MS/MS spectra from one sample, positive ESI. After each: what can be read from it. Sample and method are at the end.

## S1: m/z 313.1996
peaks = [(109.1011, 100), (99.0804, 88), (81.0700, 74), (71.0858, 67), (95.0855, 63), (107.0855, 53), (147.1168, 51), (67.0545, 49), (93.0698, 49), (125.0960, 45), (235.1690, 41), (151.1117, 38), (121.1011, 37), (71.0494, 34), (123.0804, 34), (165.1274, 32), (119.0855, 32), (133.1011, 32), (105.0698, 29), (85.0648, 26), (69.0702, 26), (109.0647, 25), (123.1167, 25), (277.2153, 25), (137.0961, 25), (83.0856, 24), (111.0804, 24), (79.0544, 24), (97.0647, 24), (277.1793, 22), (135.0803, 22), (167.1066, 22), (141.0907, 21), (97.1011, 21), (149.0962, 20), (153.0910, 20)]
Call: Ion formula C17H29O5+; adduct and structure open. This ion alone may not settle the call. Estimated probability 0.95. RT = 3.0 min.
Assigned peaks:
- 277.1793 C17H25O3+
- 235.1690 C15H23O2+
- 167.1066 C10H15O2+
- 165.1274 C11H17O+
- 153.0910 C9H13O2+
- 151.1117 C10H15O+
- 149.0962 C10H13O+
- 147.1168 C11H15+
- 141.0907 C8H13O2+
- 137.0961 C9H13O+
- 133.1011 C10H13+
- 123.1167 C9H15+
- 119.0855 C9H11+
- 111.0804 C7H11O+
- 109.1011 C8H13+
- 109.0647 C7H9O+
- 107.0855 C8H11+
- 105.0698 C8H9+
- 99.0804 C6H11O+
- 97.1011 C7H13+
- 97.0647 C6H9O+
- 95.0855 C7H11+
- 93.0698 C7H9+
- 85.0648 C5H9O+
- 83.0856 C6H11+
- 81.0700 C6H9+
- 79.0544 C6H7+
- 71.0858 C5H11+
- 71.0494 C4H7O+
- 69.0702 C5H9+
- 67.0545 C5H7+

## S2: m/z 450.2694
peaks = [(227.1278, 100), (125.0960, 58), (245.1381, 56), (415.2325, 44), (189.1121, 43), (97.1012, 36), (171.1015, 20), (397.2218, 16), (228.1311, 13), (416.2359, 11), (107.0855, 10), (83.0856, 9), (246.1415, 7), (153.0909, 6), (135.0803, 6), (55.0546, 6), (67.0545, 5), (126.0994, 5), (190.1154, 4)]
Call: Best ion formula, uncertain: C21H40NO9+. RT = 3.0 min.
Assigned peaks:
- 415.2325 C21H35O8+
- 397.2218 C21H33O7+
- 245.1381 C12H21O5+
- 227.1278 C12H19O4+
- 189.1121 C9H17O4+
- 171.1015 C9H15O3+
- 153.0909 C9H13O2+
- 107.0855 C8H11+
- 97.1012 C7H13+
- 83.0856 C6H11+
- 67.0545 C5H7+
- 55.0546 C4H7+

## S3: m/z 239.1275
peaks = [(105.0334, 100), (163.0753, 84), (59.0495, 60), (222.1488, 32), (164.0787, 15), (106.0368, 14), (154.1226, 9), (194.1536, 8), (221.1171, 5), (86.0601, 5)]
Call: Ion C13H19O4+, likely [M+H]+ of C13H18O4; structure open. Estimated probability 0.98. RT = 3.0 min.
Assigned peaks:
- 221.1171 C13H17O3+
- 163.0753 C10H11O2+
- 105.0334 C7H5O+
- 59.0495 C3H7O+
Candidates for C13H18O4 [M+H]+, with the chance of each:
- 0.10 1-(2-hydroxypropoxy)propan-2-yl benzoate, CC(O)COCC(C)OC(=O)c1ccccc1
- 0.90 not listed

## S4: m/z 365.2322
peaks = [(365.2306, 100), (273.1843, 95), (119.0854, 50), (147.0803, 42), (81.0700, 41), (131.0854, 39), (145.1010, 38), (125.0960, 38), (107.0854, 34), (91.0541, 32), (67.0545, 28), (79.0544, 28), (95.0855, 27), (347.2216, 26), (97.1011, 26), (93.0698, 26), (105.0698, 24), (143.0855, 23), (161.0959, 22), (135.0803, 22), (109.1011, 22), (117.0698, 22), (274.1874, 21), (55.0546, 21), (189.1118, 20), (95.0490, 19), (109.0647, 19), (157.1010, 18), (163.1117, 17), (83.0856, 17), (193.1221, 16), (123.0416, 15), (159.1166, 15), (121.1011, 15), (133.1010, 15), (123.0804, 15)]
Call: Ion formula C21H33O5+; adduct and structure open. Estimated probability 0.99. RT = 3.0 min.
Assigned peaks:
- 365.2306 C21H33O5+ (precursor)
- 347.2216 C21H31O4+
- 273.1843 C18H25O2+
- 193.1221 C12H17O2+
- 189.1118 C9H17O4+
- 163.1117 C11H15O+
- 161.0959 C11H13O+
- 159.1166 C12H15+
- 157.1010 C12H13+
- 147.0803 C10H11O+
- 145.1010 C11H13+
- 143.0855 C11H11+
- 133.1010 C10H13+
- 131.0854 C10H11+
- 119.0854 C9H11+
- 117.0698 C9H9+
- 109.1011 C8H13+
- 109.0647 C7H9O+
- 107.0854 C8H11+
- 105.0698 C8H9+
- 97.1011 C7H13+
- 95.0855 C7H11+
- 95.0490 C6H7O+
- 93.0698 C7H9+
- 91.0541 C7H7+
- 83.0856 C6H11+
- 81.0700 C6H9+
- 79.0544 C6H7+
- 67.0545 C5H7+
- 55.0546 C4H7+

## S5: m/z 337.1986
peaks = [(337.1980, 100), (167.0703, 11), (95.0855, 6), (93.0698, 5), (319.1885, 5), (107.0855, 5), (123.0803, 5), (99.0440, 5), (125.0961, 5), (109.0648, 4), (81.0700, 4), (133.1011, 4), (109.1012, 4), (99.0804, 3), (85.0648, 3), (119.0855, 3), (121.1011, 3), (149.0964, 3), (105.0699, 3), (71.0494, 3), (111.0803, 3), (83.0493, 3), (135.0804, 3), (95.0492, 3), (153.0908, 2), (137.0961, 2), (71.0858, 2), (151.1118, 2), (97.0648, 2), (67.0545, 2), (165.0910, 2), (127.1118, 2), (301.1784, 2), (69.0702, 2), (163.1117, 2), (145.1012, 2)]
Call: Unassigned. RT = 3.0 min

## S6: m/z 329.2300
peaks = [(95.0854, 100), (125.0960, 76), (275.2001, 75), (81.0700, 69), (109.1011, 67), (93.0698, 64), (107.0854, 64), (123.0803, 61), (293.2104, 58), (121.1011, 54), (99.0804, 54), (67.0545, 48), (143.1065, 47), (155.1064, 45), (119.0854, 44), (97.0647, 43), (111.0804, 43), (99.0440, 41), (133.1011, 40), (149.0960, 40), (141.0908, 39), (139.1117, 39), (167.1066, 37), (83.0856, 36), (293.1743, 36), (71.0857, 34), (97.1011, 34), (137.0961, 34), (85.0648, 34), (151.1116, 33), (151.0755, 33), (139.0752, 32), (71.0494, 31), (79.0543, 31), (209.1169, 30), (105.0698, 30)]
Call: Best ion formula, uncertain: C18H33O5+. Estimated probability 0.75. RT = 3.0 min.
Assigned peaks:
- 293.2104 C18H29O3+
- 275.2001 C18H27O2+
- 167.1066 C10H15O2+
- 155.1064 C9H15O2+
- 151.1116 C10H15O+
- 151.0755 C9H11O2+
- 149.0960 C10H13O+
- 143.1065 C8H15O2+
- 141.0908 C8H13O2+
- 139.1117 C9H15O+
- 139.0752 C8H11O2+
- 137.0961 C9H13O+
- 133.1011 C10H13+
- 119.0854 C9H11+
- 111.0804 C7H11O+
- 109.1011 C8H13+
- 107.0854 C8H11+
- 105.0698 C8H9+
- 99.0804 C6H11O+
- 99.0440 C5H7O2+
- 97.1011 C7H13+
- 97.0647 C6H9O+
- 95.0854 C7H11+
- 93.0698 C7H9+
- 85.0648 C5H9O+
- 83.0856 C6H11+
- 81.0700 C6H9+
- 79.0543 C6H7+
- 71.0857 C5H11+
- 71.0494 C4H7O+
- 67.0545 C5H7+

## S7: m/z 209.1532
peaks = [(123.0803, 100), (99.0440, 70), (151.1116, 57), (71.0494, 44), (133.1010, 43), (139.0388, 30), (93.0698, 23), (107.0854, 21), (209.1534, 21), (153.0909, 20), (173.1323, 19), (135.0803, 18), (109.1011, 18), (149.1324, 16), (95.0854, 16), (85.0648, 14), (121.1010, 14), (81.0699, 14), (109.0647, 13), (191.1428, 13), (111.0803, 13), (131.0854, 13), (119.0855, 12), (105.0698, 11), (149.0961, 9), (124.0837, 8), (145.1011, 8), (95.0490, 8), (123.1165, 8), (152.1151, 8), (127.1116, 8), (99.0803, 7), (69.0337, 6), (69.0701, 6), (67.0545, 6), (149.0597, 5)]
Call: Ion formula C13H21O2+; adduct and structure open. Estimated probability 1.00. RT = 3.0 min.
Assigned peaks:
- 209.1534 C13H21O2+ (precursor)
- 191.1428 C13H19O+
- 173.1323 C13H17+
- 153.0909 C9H13O2+
- 151.1116 C10H15O+
- 149.1324 C11H17+
- 149.0961 C10H13O+
- 145.1011 C11H13+
- 133.1010 C10H13+
- 131.0854 C10H11+
- 127.1116 C8H15O+
- 123.1165 C9H15+
- 119.0855 C9H11+
- 111.0803 C7H11O+
- 109.1011 C8H13+
- 109.0647 C7H9O+
- 107.0854 C8H11+
- 105.0698 C8H9+
- 99.0803 C6H11O+
- 99.0440 C5H7O2+
- 95.0854 C7H11+
- 95.0490 C6H7O+
- 93.0698 C7H9+
- 85.0648 C5H9O+
- 81.0699 C6H9+
- 71.0494 C4H7O+
- 69.0701 C5H9+
- 69.0337 C4H5O+
- 67.0545 C5H7+

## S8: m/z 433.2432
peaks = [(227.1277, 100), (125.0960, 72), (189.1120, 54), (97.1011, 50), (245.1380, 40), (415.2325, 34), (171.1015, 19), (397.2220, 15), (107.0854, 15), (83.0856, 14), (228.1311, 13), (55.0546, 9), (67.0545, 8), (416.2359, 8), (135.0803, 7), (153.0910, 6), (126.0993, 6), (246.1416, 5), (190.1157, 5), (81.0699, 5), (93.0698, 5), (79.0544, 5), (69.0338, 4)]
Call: Best ion formula, uncertain: C21H37O9+. RT = 3.0 min.
Assigned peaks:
- 415.2325 C21H35O8+
- 397.2220 C21H33O7+
- 245.1380 C12H21O5+
- 227.1277 C12H19O4+
- 189.1120 C9H17O4+
- 171.1015 C9H15O3+
- 153.0910 C9H13O2+
- 107.0854 C8H11+
- 97.1011 C7H13+
- 93.0698 C7H9+
- 83.0856 C6H11+
- 81.0699 C6H9+
- 79.0544 C6H7+
- 69.0338 C4H5O+
- 67.0545 C5H7+
- 55.0546 C4H7+

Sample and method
Sample origin: Homo sapiens
Acquired on: Q Exactive
Method: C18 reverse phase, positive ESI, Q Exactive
Extract: ethanol-water (9:1)
Material: oral cavity swab
Time: day 3
Tags: SEED, untargeted metabolomics, fecal
